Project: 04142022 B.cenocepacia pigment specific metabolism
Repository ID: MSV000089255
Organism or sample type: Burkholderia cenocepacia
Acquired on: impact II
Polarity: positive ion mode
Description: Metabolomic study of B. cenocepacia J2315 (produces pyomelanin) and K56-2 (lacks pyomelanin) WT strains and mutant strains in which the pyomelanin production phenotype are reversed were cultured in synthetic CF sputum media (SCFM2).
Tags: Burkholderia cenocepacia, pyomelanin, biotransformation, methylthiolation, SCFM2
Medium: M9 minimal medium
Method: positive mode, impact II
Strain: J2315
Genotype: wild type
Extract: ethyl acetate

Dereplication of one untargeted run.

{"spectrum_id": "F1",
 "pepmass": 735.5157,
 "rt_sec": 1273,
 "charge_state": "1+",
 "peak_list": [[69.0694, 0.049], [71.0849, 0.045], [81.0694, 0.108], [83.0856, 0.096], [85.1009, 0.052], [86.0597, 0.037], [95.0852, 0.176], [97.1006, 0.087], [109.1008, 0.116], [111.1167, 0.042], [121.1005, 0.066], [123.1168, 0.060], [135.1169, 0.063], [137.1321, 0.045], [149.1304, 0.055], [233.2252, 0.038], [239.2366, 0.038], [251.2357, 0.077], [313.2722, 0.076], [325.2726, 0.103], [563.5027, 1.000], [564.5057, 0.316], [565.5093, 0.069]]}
Likely formula C39H75O10P ([M+H]+, ion C39H76O10P+). (p = 0.99).
Peak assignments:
69.0694: C5H9+
71.0849: C5H11+
81.0694: C6H9+
83.0856: C6H11+
85.1009: C6H13+
95.0852: C7H11+
97.1006: C7H13+
109.1008: C8H13+
111.1167: C8H15+
121.1005: C9H13+
123.1168: C9H15+
135.1169: C10H15+
137.1321: C10H17+
251.2357: C17H31O+
313.2722: C19H37O3+
325.2726: C20H37O3+
563.5027: C36H67O4+

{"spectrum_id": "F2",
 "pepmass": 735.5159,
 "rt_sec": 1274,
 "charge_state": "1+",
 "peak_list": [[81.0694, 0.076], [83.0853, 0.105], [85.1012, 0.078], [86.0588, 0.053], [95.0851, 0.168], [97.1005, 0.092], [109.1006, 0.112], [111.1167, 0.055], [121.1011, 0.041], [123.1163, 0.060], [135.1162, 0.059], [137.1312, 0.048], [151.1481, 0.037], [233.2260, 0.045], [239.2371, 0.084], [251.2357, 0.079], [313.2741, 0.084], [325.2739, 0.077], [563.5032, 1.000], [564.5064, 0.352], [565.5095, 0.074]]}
Likely formula C39H75O10P ([M+H]+, ion C39H76O10P+). Class: Glycerophospholipids. (p = 0.99).
Peak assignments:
81.0694: C6H9+
83.0853: C6H11+
85.1012: C6H13+
95.0851: C7H11+
97.1005: C7H13+
109.1006: C8H13+
111.1167: C8H15+
121.1011: C9H13+
123.1163: C9H15+
135.1162: C10H15+
137.1312: C10H17+
233.2260: C17H29+
239.2371: C16H31O+
251.2357: C17H31O+
313.2741: C19H37O3+
325.2739: C20H37O3+
563.5032: C36H67O4+

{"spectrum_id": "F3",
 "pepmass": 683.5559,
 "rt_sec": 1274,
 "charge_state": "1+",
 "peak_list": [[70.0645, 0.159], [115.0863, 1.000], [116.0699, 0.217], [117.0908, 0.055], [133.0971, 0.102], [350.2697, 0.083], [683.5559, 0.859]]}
Ion formula C39H75N2O7+; adduct and structure open. (p = 0.93).
Peak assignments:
70.0645: C4H8N+
115.0863: C5H11N2O+
116.0699: C5H10NO2+
133.0971: C5H13N2O2+
683.5559: C39H75N2O7+ precursor

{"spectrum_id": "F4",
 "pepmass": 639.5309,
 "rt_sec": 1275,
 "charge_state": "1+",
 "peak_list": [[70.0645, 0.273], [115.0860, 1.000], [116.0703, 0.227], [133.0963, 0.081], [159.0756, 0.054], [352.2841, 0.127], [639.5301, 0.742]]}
Likely formula C37H70N2O6 ([M+H]+, ion C37H71N2O6+). Class: Carboxylic acids and derivatives. (p = 0.92).
Peak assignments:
70.0645: C4H8N+
115.0860: C5H11N2O+
116.0703: C5H10NO2+
133.0963: C5H13N2O2+
159.0756: C6H11N2O3+
352.2841: C21H38NO3+
639.5301: C37H71N2O6+ precursor

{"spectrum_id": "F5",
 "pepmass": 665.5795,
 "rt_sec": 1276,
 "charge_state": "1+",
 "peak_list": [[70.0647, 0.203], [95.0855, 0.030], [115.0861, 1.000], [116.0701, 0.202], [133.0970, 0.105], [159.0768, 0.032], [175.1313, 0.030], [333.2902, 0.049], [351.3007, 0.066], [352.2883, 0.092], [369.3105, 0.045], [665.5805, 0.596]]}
Likely formula C40H76N2O5 ([M+H]+, ion C40H77N2O5+). (p = 0.98).
Structure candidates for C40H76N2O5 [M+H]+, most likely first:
CCCCCCCCCCCCCC(CC(=O)NC(CCCN)C(=O)O)OC(=O)CCCCCCCCCC1CC1CCCCCC, p=0.47
CCCCCCCCCC=CCCCCCCCC(=O)OC(CCCCCCCC)CCCCCCC(=O)NC(CCCN)C(=O)O, p=0.12
CCCCCCC=CCCCCCCCC(=O)OC(CCCCCCCCCC)CCCCCCCC(=O)NC(CCCN)C(=O)O, p=0.03
none of these, p=0.38
Peak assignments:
70.0647: C4H8N+
115.0861: C5H11N2O+
116.0701: C5H10NO2+
133.0970: C5H13N2O2+
333.2902: C21H37N2O+
351.3007: C21H39N2O2+
369.3105: C21H41N2O3+
665.5805: C40H77N2O5+ precursor

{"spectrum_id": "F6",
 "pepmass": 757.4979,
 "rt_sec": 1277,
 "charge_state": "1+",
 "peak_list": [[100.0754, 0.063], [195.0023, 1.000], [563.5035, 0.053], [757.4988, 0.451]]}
Likely formula C39H75O10P ([M+Na]+, ion C39H75NaO10P+). (p = 0.99).
Peak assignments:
195.0023: C3H9NaO6P+
563.5035: C36H67O4+
757.4988: C39H75NaO10P+ precursor

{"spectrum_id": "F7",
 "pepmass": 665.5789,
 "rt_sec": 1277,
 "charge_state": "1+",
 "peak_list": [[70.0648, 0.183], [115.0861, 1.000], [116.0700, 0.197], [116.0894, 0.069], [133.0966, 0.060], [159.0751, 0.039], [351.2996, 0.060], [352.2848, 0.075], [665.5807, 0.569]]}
Ion formula C40H77N2O5+; adduct and structure open. (p = 0.98).
Peak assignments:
70.0648: C4H8N+
115.0861: C5H11N2O+
116.0700: C5H10NO2+
133.0966: C5H13N2O2+
351.2996: C21H39N2O2+
352.2848: C21H38NO3+
665.5807: C40H77N2O5+ precursor

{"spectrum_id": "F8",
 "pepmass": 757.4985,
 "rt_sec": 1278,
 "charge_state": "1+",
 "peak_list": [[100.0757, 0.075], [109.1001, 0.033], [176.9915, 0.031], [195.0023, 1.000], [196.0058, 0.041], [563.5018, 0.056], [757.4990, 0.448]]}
Likely formula C39H75O10P ([M+Na]+, ion C39H75NaO10P+). (p = 0.99).
Peak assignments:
195.0023: C3H9NaO6P+
757.4990: C39H75NaO10P+ precursor
